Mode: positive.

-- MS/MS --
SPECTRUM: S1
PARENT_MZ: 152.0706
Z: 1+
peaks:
1. [124.076,100] [C7H10NO+ loss of CO]
2. [152.070,100] [C8H10NO2+ precursor]
3. [134.096,22]
4. [106.065,12] [C7H8N+ loss of CH2O2]
5. [91.055,11] [C7H7+ loss of CH3NO2]
6. [79.055,8] [C6H7+ loss of C2H3NO2]
7. [108.081,5] [C7H10N+ loss of CO2]
Call: Likely formula C8H9NO2 ([M+H]+, ion C8H10NO2+). Likely class: Pyridines and derivatives. Retention 1146 s. Energy setting: 40.

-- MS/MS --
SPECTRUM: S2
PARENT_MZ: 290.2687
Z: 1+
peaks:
1. [290.268,100] [C16H36NO3+ precursor]
2. [242.247,36] [C15H32NO+ loss of CH4O2]
3. [88.076,28] [C4H10NO+]
4. [74.061,9] [C3H8NO+]
5. [56.050,8] [C3H6N+]
6. [58.066,7] [C3H8N+]
7. [134.117,6]
8. [122.081,5] [C4H12NO3+]
9. [57.071,5] [C4H9+]
10. [118.086,4] [C5H12NO2+]
11. [125.838,4]
12. [109.891,3]
13. [183.899,3]
Call: The ion is C16H36NO3+. Likely class: Organonitrogen compounds. Retention 1155 s. Energy setting: 40.

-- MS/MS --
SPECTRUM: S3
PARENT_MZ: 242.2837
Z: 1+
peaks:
1. [242.284,100] [C16H36N+ precursor]
2. [74.097,11] [C4H12N+]
3. [106.065,8]
4. [57.071,4] [C4H9+]
5. [100.112,3] [C6H14N+]
6. [71.086,2] [C5H11+]
Call: The ion is C16H36N+. Likely class: Organonitrogen compounds. Retention 1139 s. Energy setting: 40.

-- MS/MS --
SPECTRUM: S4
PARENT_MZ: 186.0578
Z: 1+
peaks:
1. [186.058,100] [C8H12NO2S+ precursor]
2. [106.065,32] [C7H8N+ loss of CH4O2S]
3. [93.058,12] [C6H7N+•]
4. [168.047,9]
5. [112.112,2]
Call: Tentative composition C8H12NO2S+. Retention 1141 s. Energy setting: 40.

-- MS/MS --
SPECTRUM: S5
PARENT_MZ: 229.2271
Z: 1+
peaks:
1. [229.227,100] [C13H29N2O+ precursor]
2. [212.200,56] [C13H26NO+ loss of NH3]
3. [55.055,13] [C4H7+]
4. [95.086,11] [C7H11+]
5. [109.065,9] [C7H9O+]
6. [69.070,9] [C5H9+]
7. [67.055,7] [C5H7+]
8. [81.071,7] [C6H9+]
9. [107.069,6]
10. [57.071,6] [C4H9+]
11. [123.081,5] [C8H11O+]
12. [79.055,5] [C6H7+]
13. [109.101,5] [C8H13+]
14. [83.086,5] [C6H11+]
15. [187.060,4]
16. [173.131,4]
17. [93.058,3]
Call: Likely formula C13H28N2O ([M+H]+, ion C13H29N2O+). Retention 1136 s. Energy setting: 40.

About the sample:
Organism or sample type: Mus musculus
Instrument: Thermo Q Exactive Plus Orbitrap
Sample: method: positive ion mode, reversed phase C18; treatment: transverse aortic constriction; genotype: Fgf21 floxed control (wild type); time: 3 days post-surgery; material: heart; chromatography: Reversed phase; ACQUITY UPLC CSH C18 (100 x 2.1mm,1.7um)
Data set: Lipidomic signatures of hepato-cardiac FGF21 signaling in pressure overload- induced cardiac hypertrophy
